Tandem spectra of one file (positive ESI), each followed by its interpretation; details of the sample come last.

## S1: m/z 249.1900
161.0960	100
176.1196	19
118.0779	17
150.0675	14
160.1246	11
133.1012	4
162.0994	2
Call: Not annotated. It comes off at 27.2 min.

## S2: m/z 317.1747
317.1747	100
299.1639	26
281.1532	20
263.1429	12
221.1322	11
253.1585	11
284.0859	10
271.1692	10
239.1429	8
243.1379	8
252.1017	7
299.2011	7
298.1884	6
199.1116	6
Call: Ion formula C19H25O4+; adduct and structure open. (p = 0.99). It comes off at 27.2 min.
Annotated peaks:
  317.1747 = C19H25O4+ (precursor)
  299.1639 = C19H23O3+ (H2O lost)
  281.1532 = C19H21O2+ (2 H2O lost)
  271.1692 = C18H23O2+ (CH2O2 lost)
  263.1429 = C19H19O+ (3 H2O lost)
  253.1585 = C18H21O+ (CH2O2 + H2O lost)
  243.1379 = C16H19O2+ (C3H6O2 lost)
  239.1429 = C17H19O+ (C2H6O3 lost)
  221.1322 = C17H17+ (C2H8O4 lost)
  199.1116 = C14H15O+ (C5H10O3 lost)

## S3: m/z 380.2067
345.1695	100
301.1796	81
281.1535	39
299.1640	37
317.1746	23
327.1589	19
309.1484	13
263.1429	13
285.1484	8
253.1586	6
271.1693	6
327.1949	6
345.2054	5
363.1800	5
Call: Likely formula C20H26O6 ([M+NH4]+, ion C20H30NO6+). (p = 0.99). It comes off at 27.2 min.
Annotated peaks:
  363.1800 = C20H27O6+ (NH3 lost)
  345.1695 = C20H25O5+ (H2O + NH3 lost)
  327.1589 = C20H23O4+ (2 H2O + NH3 lost)
  317.1746 = C19H25O4+ (CH5NO2 lost)
  309.1484 = C20H21O3+ (H9NO3 lost)
  301.1796 = C19H25O3+ (CH5NO3 lost)
  299.1640 = C19H23O3+ (CH7NO3 lost)
  285.1484 = C18H21O3+ (C2H9NO3 lost)
  281.1535 = C19H21O2+ (CH9NO4 lost)
  271.1693 = C18H23O2+ (C2H7NO4 lost)
  263.1429 = C19H19O+ (CH11NO5 lost)
  253.1586 = C18H21O+ (C2H9NO5 lost)

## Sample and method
Sample origin: Aspergillus nidulans
Mass spectrometer: Q Exactive
Preparation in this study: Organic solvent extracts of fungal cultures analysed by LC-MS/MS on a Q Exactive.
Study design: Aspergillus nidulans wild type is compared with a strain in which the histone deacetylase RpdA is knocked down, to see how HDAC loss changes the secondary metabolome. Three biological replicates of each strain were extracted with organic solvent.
Strain: FGSC A4
Genotype: wild type
Extract: organic solvent extract
Study: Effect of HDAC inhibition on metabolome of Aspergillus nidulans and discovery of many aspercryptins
